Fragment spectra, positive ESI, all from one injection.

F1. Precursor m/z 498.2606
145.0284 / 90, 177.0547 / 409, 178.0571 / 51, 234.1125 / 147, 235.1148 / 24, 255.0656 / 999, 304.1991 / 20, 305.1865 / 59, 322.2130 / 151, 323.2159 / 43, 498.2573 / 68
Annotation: Likely formula C27H35N3O6 ([M+H]+, ion C27H36N3O6+). RT 235 s.
Peak assignments: 498.2573 C27H36N3O6+ (precursor) | 322.2130 C17H28N3O3+ | 305.1865 C17H25N2O3+ | 255.0656 C15H11O4+ | 234.1125 C13H16NO3+ | 177.0547 C10H9O3+ | 145.0284 C9H5O2+
Ranked candidates for C27H35N3O6 [M+H]+: Di-feruloyl-spermidine, COc1cc(C=CC(=O)NCCCCNCCCNC(=O)C=Cc2ccc(O)c(OC)c2)ccc1O 0.18 | COc1cc(C=CC(=O)NCCCN(CCCCN)C(=O)C=Cc2ccc(O)c(OC)c2)ccc1O 0.12 | COc1cc(C=CC(=O)NCCCCN(CCCN)C(=O)C=Cc2ccc(O)c(OC)c2)ccc1O 0.05 | none of these 0.65

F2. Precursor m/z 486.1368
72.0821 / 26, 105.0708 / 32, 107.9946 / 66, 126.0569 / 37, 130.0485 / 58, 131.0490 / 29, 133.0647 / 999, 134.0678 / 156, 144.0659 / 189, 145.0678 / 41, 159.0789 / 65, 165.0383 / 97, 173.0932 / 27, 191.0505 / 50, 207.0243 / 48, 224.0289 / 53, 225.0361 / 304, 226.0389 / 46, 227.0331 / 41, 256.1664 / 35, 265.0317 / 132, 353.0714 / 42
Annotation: No annotation. RT 237 s.

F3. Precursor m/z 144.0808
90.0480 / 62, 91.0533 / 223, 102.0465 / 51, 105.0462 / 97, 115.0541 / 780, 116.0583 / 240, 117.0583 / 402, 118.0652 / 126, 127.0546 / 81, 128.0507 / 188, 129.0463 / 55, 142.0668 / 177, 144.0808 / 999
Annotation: Composition C10H10N+; not identified further. May be an in-source fragment. RT 241 s.
Peak assignments: 144.0808 C10H10N+ (precursor) | 127.0546 C10H7+ loss of NH3 | 118.0652 C8H8N+ loss of C2H2 | 117.0583 C8H7N+• | 115.0541 C9H7+ loss of CH3N

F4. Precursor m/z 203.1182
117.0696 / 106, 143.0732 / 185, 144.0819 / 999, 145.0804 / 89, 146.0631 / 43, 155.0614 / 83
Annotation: Composition C12H15N2O+; not identified further. This ion alone may not settle the call. RT 243 s.
Peak assignments: 155.0614 C10H7N2+ loss of C2H8O | 144.0819 C10H10N+ loss of C2H5NO | 143.0732 C10H9N+• | 117.0696 C9H9+ loss of C3H6N2O

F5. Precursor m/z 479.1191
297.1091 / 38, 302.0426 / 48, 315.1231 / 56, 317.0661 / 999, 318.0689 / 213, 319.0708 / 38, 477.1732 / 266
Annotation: Composition C22H23O12+; not identified further. Class: Flavonoids. RT 252 s.
Peak assignments: 317.0661 C16H13O7+ | 315.1231 C18H19O5+

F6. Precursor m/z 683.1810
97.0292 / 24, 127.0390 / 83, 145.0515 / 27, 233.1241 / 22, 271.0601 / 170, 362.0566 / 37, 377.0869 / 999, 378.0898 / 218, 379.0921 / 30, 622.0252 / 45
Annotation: Likely formula C30H34O18 ([M+H]+, ion C30H35O18+). RT 252 s.
Peak assignments: 377.0869 C18H17O9+ | 271.0601 C15H11O5+ | 127.0390 C6H7O3+

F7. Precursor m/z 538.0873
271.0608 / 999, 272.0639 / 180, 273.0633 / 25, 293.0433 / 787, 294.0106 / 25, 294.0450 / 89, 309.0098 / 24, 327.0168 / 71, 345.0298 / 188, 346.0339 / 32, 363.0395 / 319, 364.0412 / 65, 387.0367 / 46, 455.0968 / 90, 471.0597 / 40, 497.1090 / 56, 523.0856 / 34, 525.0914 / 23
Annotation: No annotation. RT 253 s.

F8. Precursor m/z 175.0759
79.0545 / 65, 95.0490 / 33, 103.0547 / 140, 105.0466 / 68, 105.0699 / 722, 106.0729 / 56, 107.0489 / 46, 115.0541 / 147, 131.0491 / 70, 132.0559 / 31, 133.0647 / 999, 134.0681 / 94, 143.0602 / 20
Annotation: Composition C11H11O2+; not identified further. RT 259 s.
Peak assignments: 133.0647 C9H9O+ loss of C2H2O | 131.0491 C9H7O+ loss of C2H4O | 115.0541 C9H7+ loss of C2H4O2 | 107.0489 C7H7O+ loss of C4H4O | 105.0699 C8H9+ loss of C3H2O2 | 103.0547 C8H7+ loss of C3H4O2 | 79.0545 C6H7+ loss of C5H4O2

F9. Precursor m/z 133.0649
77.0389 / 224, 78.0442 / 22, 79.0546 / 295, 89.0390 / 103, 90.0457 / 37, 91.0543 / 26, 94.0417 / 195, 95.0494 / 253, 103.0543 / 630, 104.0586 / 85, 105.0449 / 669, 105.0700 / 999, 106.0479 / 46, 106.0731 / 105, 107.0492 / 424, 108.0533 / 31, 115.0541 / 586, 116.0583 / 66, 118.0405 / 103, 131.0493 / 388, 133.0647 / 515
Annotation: Composition C9H9O+; not identified further. Co-elutes with F8, which gives this ion as a fragment: possibly formed in the source. RT 261 s.
Peak assignments: 133.0647 C9H9O+ (precursor) | 118.0405 C8H6O+• | 115.0541 C9H7+ loss of H2O | 107.0492 C7H7O+ loss of C2H2 | 105.0700 C8H9+ loss of CO | 103.0543 C8H7+ loss of CH2O | 95.0494 C6H7O+ loss of C3H2 | 94.0417 C6H6O+• | 89.0390 C7H5+ loss of C2H4O | 79.0546 C6H7+ loss of C3H2O | 77.0389 C6H5+ loss of C3H4O

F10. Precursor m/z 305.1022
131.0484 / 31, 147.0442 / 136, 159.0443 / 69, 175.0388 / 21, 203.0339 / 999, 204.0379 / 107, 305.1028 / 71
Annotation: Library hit: Oxypeucedanin; C16H16O6; [M+H]+; o1c(=O)ccc2c(OCC(O)C(C)(C)O)c3ccoc3cc12. RT 272 s.
Peak assignments: 305.1028 C16H17O6+ (precursor) | 203.0339 C11H7O4+ | 175.0388 C10H7O3+ | 159.0443 C10H7O2+ | 147.0442 C9H7O2+ | 131.0484 C9H7O+

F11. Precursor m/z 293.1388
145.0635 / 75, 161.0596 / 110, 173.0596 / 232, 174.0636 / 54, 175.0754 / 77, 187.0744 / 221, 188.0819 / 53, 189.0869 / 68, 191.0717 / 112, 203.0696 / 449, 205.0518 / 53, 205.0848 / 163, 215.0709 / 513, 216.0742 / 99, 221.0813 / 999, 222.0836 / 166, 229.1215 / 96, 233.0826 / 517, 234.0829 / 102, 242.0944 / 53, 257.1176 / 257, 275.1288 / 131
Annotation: Composition C16H21O5+; not identified further. RT 287 s.
Peak assignments: 275.1288 C16H19O4+ loss of H2O | 257.1176 C16H17O3+ loss of 2 H2O | 229.1215 C15H17O2+ loss of CH2O2 + H2O | 221.0813 C12H13O4+ loss of C4H8O | 215.0709 C13H11O3+ loss of C3H10O2 | 203.0696 C12H11O3+ loss of C4H10O2 | 175.0754 C11H11O2+ | 173.0596 C11H9O2+ | 161.0596 C10H9O2+
Ranked candidates for C16H20O5 [M+H]+: Coriandrone B, COc1cc2c(c3c1CC(O)C(C)(C)O3)C(=O)OC(C)C2 0.15 | C=C(C)C(O)Cc1c(OC)cc2c(c1O)C(=O)OC(C)C2 0.07 | COc1cc2c(c(O)c1CC1OC1(C)C)C(=O)OC(C)C2 (in silico) 0.05 | Coriandrone A, COc1cc2c(c3c1CC(C(C)(C)O)O3)C(=O)OC(C)C2 0.05 | none of these 0.68

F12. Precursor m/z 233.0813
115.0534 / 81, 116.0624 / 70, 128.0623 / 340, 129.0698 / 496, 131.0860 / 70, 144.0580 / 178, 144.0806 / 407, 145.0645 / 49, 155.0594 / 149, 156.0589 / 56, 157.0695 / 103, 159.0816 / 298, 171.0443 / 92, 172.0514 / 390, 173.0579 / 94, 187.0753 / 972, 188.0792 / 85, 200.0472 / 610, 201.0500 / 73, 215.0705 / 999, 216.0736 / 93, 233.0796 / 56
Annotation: Likely formula C13H12O4 ([M+H]+, ion C13H13O4+). RT 292 s.
Peak assignments: 233.0796 C13H13O4+ (precursor) | 215.0705 C13H11O3+ loss of H2O | 200.0472 C12H8O3+• | 187.0753 C12H11O2+ loss of CH2O2 | 172.0514 C11H8O2+• | 171.0443 C11H7O2+ loss of C2H6O2 | 145.0645 C10H9O+ loss of C3H4O3 | 144.0580 C10H8O+• | 131.0860 C10H11+ | 129.0698 C10H9+ | 128.0623 C10H8+• | 115.0534 C9H7+
Ranked candidates for C13H12O4 [M+H]+: Dihydrocoriandrin, COc1c2c(cc3occc13)CC(C)OC2=O 0.26 | none of these 0.74

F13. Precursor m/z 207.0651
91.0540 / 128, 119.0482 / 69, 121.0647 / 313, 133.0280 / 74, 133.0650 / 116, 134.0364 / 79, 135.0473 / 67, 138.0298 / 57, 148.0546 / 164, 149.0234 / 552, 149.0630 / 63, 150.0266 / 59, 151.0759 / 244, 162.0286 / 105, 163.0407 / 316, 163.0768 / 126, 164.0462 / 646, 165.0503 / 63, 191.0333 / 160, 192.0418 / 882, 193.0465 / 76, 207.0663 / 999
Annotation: [M+H]+, C11H10O4, COc1cc(OC)c2ccc(=O)oc2c1, Citropten [level 2] Isomers are not excluded. RT 305 s.
Peak assignments: 207.0663 C11H11O4+ (precursor) | 192.0418 C10H8O4+• | 191.0333 C10H7O4+ loss of CH4 | 164.0462 C9H8O3+• | 151.0759 C9H11O2+ loss of C2O2 | 149.0234 C8H5O3+ loss of C3H6O | 133.0650 C9H9O+ loss of C2H2O3 | 133.0280 C8H5O2+ loss of C3H6O2 | 121.0647 C8H9O+ loss of C3H2O3

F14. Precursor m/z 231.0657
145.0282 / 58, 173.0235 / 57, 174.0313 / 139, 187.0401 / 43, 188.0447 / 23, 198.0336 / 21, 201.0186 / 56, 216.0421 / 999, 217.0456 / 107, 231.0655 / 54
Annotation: Likely formula C13H10O4 ([M+H]+, ion C13H11O4+). RT 311 s.
Peak assignments: 231.0655 C13H11O4+ (precursor) | 216.0421 C12H8O4+• | 174.0313 C10H6O3+• | 145.0282 C9H5O2+ loss of C4H6O2
Ranked candidates for C13H10O4 [M+H]+: 1-(4-methoxyfuro[2,3-f][1]benzofuran-8-yl)ethanone, COc1c2ccoc2c(C(C)=O)c2ccoc12 0.09 | Coriandrin, COc1c2ccoc2cc2cc(C)oc(=O)c12 0.08 | Visnagin, COc1c2ccoc2cc2oc(C)cc(=O)c12 0.05 | none of these 0.78

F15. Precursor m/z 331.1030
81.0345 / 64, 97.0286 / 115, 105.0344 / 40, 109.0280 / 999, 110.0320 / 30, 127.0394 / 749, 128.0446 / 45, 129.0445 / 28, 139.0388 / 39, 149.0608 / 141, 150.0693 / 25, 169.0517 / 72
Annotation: Composition C14H19O9+; not identified further. RT 323 s.
Peak assignments: 127.0394 C6H7O3+ | 109.0280 C6H5O2+ | 97.0286 C5H5O2+ | 81.0345 C5H5O+
Ranked candidates for C14H20O10 [M+H-H2O]+: CC(=O)OCC1OC(O)C(OC(C)=O)C(OC(C)=O)C1OC(C)=O 0.18 | none of these 0.82

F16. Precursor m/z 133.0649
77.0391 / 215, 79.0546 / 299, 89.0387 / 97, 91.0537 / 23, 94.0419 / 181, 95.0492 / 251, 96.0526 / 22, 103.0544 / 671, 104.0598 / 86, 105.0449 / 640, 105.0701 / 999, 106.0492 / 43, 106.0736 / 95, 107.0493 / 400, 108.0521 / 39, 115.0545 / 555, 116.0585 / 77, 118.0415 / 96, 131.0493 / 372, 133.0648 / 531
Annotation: Composition C9H9O+; not identified further. RT 339 s.
Peak assignments: 133.0648 C9H9O+ (precursor) | 115.0545 C9H7+ loss of H2O | 107.0493 C7H7O+ loss of C2H2 | 105.0701 C8H9+ loss of CO | 103.0544 C8H7+ loss of CH2O | 95.0492 C6H7O+ loss of C3H2 | 94.0419 C6H6O+• | 89.0387 C7H5+ loss of C2H4O | 79.0546 C6H7+ loss of C3H2O | 77.0391 C6H5+ loss of C3H4O

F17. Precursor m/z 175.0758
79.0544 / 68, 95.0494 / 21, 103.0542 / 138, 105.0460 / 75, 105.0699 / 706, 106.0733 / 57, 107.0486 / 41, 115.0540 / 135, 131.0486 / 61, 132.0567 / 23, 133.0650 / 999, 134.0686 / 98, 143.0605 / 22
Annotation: Composition C11H11O2+; not identified further. RT 339 s.
Peak assignments: 133.0650 C9H9O+ loss of C2H2O | 131.0486 C9H7O+ loss of C2H4O | 115.0540 C9H7+ loss of C2H4O2 | 107.0486 C7H7O+ loss of C4H4O | 105.0699 C8H9+ loss of C3H2O2 | 103.0542 C8H7+ loss of C3H4O2 | 79.0544 C6H7+ loss of C5H4O2

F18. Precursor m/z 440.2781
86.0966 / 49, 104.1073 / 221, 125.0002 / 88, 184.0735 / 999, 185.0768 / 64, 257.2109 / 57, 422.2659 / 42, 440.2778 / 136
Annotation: [M+H]+ of LPC 12:0, C20H42NO7P (rule-based lipid annotation). The spectrum gives chain length, not branching or attachment site. RT 349 s.
Peak assignments: 440.2778 C20H43NO7P+ (precursor) | 422.2659 C20H41NO6P+ loss of H2O | 257.2109 C15H29O3+ | 184.0735 C5H15NO4P+ | 125.0002 C2H6O4P+ | 104.1073 C5H14NO+ | 86.0966 C5H12N+

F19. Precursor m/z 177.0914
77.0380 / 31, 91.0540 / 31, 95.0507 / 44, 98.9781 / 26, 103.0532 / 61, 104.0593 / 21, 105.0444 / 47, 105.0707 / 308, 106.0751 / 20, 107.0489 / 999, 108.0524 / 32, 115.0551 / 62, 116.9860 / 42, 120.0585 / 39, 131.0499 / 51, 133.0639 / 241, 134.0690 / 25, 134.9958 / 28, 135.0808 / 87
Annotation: Composition C11H13O2+; not identified further. RT 350 s.
Peak assignments: 135.0808 C9H11O+ loss of C2H2O | 133.0639 C9H9O+ loss of C2H4O | 131.0499 C9H7O+ loss of C2H6O | 115.0551 C9H7+ loss of C2H6O2 | 107.0489 C7H7O+ loss of C4H6O | 105.0707 C8H9+ loss of C3H4O2

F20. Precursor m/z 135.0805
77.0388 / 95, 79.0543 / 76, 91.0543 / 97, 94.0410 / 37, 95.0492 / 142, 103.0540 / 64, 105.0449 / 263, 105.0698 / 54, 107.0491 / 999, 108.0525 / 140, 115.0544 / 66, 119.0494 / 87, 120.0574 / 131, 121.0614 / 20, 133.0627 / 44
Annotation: Composition C9H11O+; not identified further. RT 351 s.
Peak assignments: 120.0574 C8H8O+• | 119.0494 C8H7O+ loss of CH4 | 107.0491 C7H7O+ loss of C2H4 | 105.0698 C8H9+ loss of CH2O | 103.0540 C8H7+ loss of CH4O | 95.0492 C6H7O+ loss of C3H4 | 91.0543 C7H7+ loss of C2H4O | 79.0543 C6H7+ loss of C3H4O | 77.0388 C6H5+ loss of C3H6O
Ranked candidates for C9H10O [M+H]+: anol, CC=Cc1ccc(O)cc1 0.33 | 2-allylphenol, C=CCc1ccccc1O 0.03 | none of these 0.64

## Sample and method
Source given for the study: food metagenome
MS platform: maXis
Run details: extract: ethanol-water (19:1); setting: solid material, frozen; method: C18 reverse phase UHPLC, ESI positive, Bruker maXis impact HD; food category: food_source_fungi; material: Mushrooms_cooked_from_fresh_NS_as_to_fat_added_in_cooking
Dataset: GFOP - Food - Beverage - Data set 1
Keywords: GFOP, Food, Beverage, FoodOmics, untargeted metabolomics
